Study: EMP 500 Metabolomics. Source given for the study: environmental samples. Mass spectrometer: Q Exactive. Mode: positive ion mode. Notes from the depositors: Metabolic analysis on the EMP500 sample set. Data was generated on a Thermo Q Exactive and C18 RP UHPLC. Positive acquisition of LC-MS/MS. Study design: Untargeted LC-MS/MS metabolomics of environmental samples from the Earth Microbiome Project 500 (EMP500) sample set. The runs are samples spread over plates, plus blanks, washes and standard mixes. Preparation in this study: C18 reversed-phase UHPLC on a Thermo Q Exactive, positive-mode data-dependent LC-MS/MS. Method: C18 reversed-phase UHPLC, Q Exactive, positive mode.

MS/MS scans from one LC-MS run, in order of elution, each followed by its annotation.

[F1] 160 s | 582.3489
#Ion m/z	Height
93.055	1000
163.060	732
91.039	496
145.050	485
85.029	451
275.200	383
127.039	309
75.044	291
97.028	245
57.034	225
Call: Ion C27H52NO12+, likely [M+NH4]+ of C27H48O12; structure open. Confidence 0.94.
Peak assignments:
- 57.034 C3H5O+
- 75.044 C3H7O2+
- 85.029 C4H5O2+
- 91.039 C3H7O3+
- 93.055 C3H9O3+
- 97.028 C5H5O2+
- 127.039 C6H7O3+
- 145.050 C6H9O4+
- 163.060 C6H11O5+
- 275.200 C18H27O2+

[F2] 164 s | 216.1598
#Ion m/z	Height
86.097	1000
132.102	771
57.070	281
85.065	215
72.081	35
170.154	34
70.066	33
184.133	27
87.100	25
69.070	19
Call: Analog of Leu-C7:0 (CCCCCCC(=O)NC(CC(C)C)C(=O)O); mass difference -28.0313, -C2H4. So [M+H]+ of C11H21NO3.
Peak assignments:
- 57.070 C4H9+
- 69.070 C5H9+
- 85.065 C5H9O+
- 86.097 C5H12N+
- 132.102 C6H14NO2+
- 170.154 C10H20NO+

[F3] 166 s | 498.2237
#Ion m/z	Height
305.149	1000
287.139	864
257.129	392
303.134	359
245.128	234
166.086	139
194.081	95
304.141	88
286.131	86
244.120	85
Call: The ion is C26H32N3O7+. Likely class: Tetrapyrroles and derivatives. Confidence 0.92.
Peak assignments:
- 166.086 C9H12NO2+
- 194.081 C10H12NO3+
- 245.128 C14H17N2O2+
- 257.129 C15H17N2O2+
- 287.139 C16H19N2O3+
- 303.134 C16H19N2O4+
- 304.141 C13H22NO7+
- 305.149 C16H21N2O4+

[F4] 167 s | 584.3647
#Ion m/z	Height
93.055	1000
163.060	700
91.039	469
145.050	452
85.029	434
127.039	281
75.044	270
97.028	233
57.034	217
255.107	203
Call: Ion C27H54NO12+, likely [M+NH4]+ of C27H50O12; structure open. Confidence 0.97.
Peak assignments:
- 57.034 C3H5O+
- 75.044 C3H7O2+
- 85.029 C4H5O2+
- 91.039 C3H7O3+
- 93.055 C3H9O3+
- 97.028 C5H5O2+
- 127.039 C6H7O3+
- 145.050 C6H9O4+
- 163.060 C6H11O5+
- 255.107 C9H19O8+

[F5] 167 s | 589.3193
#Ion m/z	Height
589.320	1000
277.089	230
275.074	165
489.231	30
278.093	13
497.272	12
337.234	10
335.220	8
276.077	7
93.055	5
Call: Ion C27H50NaO12+, likely [M+Na]+ of C27H50O12; structure open. This ion alone may not settle the call. Confidence 0.91.
Peak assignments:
- 275.074 C9H16NaO8+
- 277.089 C9H18NaO8+
- 337.234 C18H34NaO4+
- 489.231 C21H38NaO11+
- 589.320 precursor

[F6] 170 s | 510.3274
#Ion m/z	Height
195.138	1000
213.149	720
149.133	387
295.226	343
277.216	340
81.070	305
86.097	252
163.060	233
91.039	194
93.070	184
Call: The ion is C24H48NO10+. Likely class: Fatty Acyls. Confidence 0.99.
Peak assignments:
- 81.070 C6H9+
- 91.039 C3H7O3+
- 93.070 C7H9+
- 149.133 C11H17+
- 163.060 C6H11O5+
- 195.138 C12H19O2+
- 213.149 C12H21O3+
- 277.216 C18H29O2+

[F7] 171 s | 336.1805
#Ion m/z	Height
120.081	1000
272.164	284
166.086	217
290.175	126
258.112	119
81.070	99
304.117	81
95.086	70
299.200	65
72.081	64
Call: Ion C18H26NO5+, likely [M+H]+ of C18H25NO5; structure open. Likely class: Carboxylic acids and derivatives. Confidence 0.95.
Chance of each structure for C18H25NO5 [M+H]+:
- 9-[[(1S)-1-carboxy-2-phenylethyl]amino]-9-oxononanoic acid, O=C(O)CCCCCCCC(=O)NC(Cc1ccccc1)C(=O)O (in silico) (0.19)
- not listed (0.81)
Peak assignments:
- 72.081 C4H10N+
- 81.070 C6H9+
- 95.086 C7H11+
- 120.081 C8H10N+
- 166.086 C9H12NO2+
- 258.112 C15H16NO3+
- 272.164 C17H22NO2+
- 290.175 C17H24NO3+

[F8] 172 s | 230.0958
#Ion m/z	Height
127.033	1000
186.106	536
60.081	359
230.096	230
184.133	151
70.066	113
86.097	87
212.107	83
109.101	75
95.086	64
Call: The ion is C9H16N3O2S+. Likely class: Carboxylic acids and derivatives. Confidence 1.00.
Peak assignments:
- 60.081 C3H10N+
- 70.066 C4H8N+
- 86.097 C5H12N+
- 95.086 C7H11+
- 109.101 C8H13+
- 127.033 C5H7N2S+
- 186.106 C8H16N3S+
- 230.096 precursor

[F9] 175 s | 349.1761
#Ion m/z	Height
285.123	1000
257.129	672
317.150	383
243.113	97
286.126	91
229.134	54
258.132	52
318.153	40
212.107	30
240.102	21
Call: Ion C18H25N2O5+, likely [M+H]+ of C18H24N2O5; structure open. Confidence 0.94.
Peak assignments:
- 229.134 C14H17N2O+
- 243.113 C14H15N2O2+
- 257.129 C15H17N2O2+
- 285.123 C16H17N2O3+
- 317.150 C17H21N2O4+

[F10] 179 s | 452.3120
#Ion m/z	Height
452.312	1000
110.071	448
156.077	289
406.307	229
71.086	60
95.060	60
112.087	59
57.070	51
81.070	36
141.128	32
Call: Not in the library, but it fragments like FA 18:2 amide of histidine offset by +34.0055 = +H2O2. Likely C24H41N3O5, observed as [M+H]+. The formula is firmer than the structure.
Peak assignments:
- 81.070 C6H9+
- 95.060 C5H7N2+
- 110.071 C5H8N3+
- 112.087 C5H10N3+
- 156.077 C6H10N3O2+
- 406.307 C23H40N3O3+
- 452.312 precursor

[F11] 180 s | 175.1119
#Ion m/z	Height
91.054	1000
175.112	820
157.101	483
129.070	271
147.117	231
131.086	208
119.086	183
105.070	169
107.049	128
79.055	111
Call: The ion is C12H15O+. Confidence 1.00.
Peak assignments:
- 79.055 C6H7+
- 91.054 C7H7+
- 105.070 C8H9+
- 107.049 C7H7O+
- 119.086 C9H11+
- 129.070 C10H9+
- 131.086 C10H11+
- 147.117 C11H15+
- 157.101 C12H13+
- 175.112 precursor

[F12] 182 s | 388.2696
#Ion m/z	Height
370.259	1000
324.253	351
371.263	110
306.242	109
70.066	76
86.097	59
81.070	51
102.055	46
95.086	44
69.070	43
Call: Best ion formula, uncertain: C20H38NO6+. Confidence 0.76.
Peak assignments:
- 69.070 C5H9+
- 70.066 C4H8N+
- 81.070 C6H9+
- 86.097 C5H12N+
- 95.086 C7H11+
- 102.055 C4H8NO2+
- 306.242 C19H32NO2+
- 324.253 C19H34NO3+
- 370.259 C20H36NO5+

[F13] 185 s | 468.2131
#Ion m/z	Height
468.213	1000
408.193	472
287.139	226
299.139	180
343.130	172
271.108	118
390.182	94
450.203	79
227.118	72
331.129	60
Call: Ion C25H30N3O6+, likely [M+H]+ of C25H29N3O6; structure open. Likely class: Tetrapyrroles and derivatives. Confidence 0.98.
Chance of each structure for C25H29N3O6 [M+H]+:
- CCC1=C(C)C(=Cc2[nH]c(C=C3NC(=O)C(C)=C3CCC(=O)O)c(CCC(=O)O)c2C)NC1=O (in silico) (0.10)
- CCC1=C(C)C(=O)NC1=Cc1[nH]c(C=C2NC(=O)C(C)=C2CCC(=O)O)c(CCC(=O)O)c1C (in silico) (0.03)
- not listed (0.87)
Peak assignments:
- 227.118 C14H15N2O+
- 271.108 C15H15N2O3+
- 287.139 C16H19N2O3+
- 299.139 C17H19N2O3+
- 331.129 C17H19N2O5+
- 343.130 C18H19N2O5+
- 390.182 C23H24N3O3+
- 408.193 C23H26N3O4+
- 450.203 C25H28N3O5+
- 468.213 precursor

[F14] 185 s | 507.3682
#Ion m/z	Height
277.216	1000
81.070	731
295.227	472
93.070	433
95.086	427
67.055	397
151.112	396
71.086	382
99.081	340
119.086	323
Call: The ion is best explained as C30H51O6+.
Peak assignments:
- 67.055 C5H7+
- 71.086 C5H11+
- 81.070 C6H9+
- 93.070 C7H9+
- 95.086 C7H11+
- 99.081 C6H11O+
- 119.086 C9H11+
- 151.112 C10H15O+
- 277.216 C18H29O2+
- 295.227 C18H31O3+

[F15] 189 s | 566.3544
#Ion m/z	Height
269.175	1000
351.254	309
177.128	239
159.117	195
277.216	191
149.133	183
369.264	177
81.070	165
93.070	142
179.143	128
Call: Ion C27H52NO11+, likely [M+NH4]+ of C27H48O11; structure open. Confidence 0.93.
Peak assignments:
- 81.070 C6H9+
- 93.070 C7H9+
- 149.133 C11H17+
- 159.117 C12H15+
- 177.128 C12H17O+
- 179.143 C12H19O+
- 269.175 C15H25O4+
- 277.216 C18H29O2+
- 369.264 C21H37O5+

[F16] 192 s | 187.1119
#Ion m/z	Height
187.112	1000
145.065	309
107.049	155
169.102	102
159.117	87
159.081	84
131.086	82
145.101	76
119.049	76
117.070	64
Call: Precursor ion composition C13H15O+; no structure assigned.
Peak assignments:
- 107.049 C7H7O+
- 117.070 C9H9+
- 119.049 C8H7O+
- 131.086 C10H11+
- 145.065 C10H9O+
- 145.101 C11H13+
- 159.081 C11H11O+
- 159.117 C12H15+
- 169.102 C13H13+
- 187.112 precursor

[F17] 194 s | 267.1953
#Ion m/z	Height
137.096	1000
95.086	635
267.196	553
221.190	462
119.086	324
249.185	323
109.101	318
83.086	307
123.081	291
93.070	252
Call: Level 3: related to the [M+H]+ ion of 1-methyl-4-(6-methylhept-5-en-2-yl)-2,3-dioxabicyclo[2.2.2]oct-5-ene, CC(C)=CCCC(C)C12C=CC(C)(CC1)OO2, with +CH2O (+30.0106 Da). So [M+H]+ of C16H26O3. The link is tentative.
Peak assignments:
- 83.086 C6H11+
- 93.070 C7H9+
- 95.086 C7H11+
- 109.101 C8H13+
- 119.086 C9H11+
- 123.081 C8H11O+
- 137.096 C9H13O+
- 221.190 C15H25O+
- 249.185 C16H25O2+
- 267.196 precursor

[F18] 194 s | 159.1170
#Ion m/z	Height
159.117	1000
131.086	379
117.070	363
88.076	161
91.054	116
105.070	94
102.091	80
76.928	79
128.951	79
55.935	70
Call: The ion is C12H15+. Confidence 1.00.
Chance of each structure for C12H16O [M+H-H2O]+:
- 4,6-dimethyl-1,2,3,4-tetrahydronaphthalen-1-ol, Cc1ccc2c(c1)C(C)CCC2O (0.09)
- 1,6-dimethyl-3,4-dihydro-2H-naphthalen-1-ol, Cc1ccc2c(c1)CCCC2(C)O (0.09)
- 4,5-dimethyl-1,2,3,4-tetrahydronaphthalen-1-ol, Cc1cccc2c1C(C)CCC2O (0.05)
- 2,2,5-trimethyl-1,3-dihydroinden-1-ol, Cc1ccc2c(c1)CC(C)(C)C2O (0.03)
- not listed (0.74)
Peak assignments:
- 91.054 C7H7+
- 105.070 C8H9+
- 117.070 C9H9+
- 131.086 C10H11+
- 159.117 precursor

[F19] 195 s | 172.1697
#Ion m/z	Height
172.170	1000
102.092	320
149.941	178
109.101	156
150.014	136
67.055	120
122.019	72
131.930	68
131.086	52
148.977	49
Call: Ion C10H22NO+, likely [M+H]+ of C10H21NO; structure open. Confidence 0.94.
Peak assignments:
- 67.055 C5H7+
- 102.092 C5H12NO+
- 109.101 C8H13+
- 172.170 precursor

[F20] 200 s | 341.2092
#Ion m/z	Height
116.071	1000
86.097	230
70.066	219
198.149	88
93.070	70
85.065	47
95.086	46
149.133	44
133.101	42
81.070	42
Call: Ion C17H29N2O5+, likely [M+H]+ of C17H28N2O5; structure open. Likely class: Carboxylic acids and derivatives. Confidence 0.95.
Chance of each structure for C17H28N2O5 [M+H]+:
- CCC(C)C(=O)C(=O)NC(C(=O)N1CCCC1C(=O)O)C(C)CC (in silico) (0.08)
- CCC(C)C(NC(=O)C(=O)CC(C)C)C(=O)N1CCCC1C(=O)O (in silico) (0.03)
- not listed (0.89)
Peak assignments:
- 70.066 C4H8N+
- 81.070 C6H9+
- 85.065 C5H9O+
- 86.097 C5H12N+
- 93.070 C7H9+
- 95.086 C7H11+
- 116.071 C5H10NO2+
- 133.101 C10H13+
- 149.133 C11H17+
- 198.149 C11H20NO2+
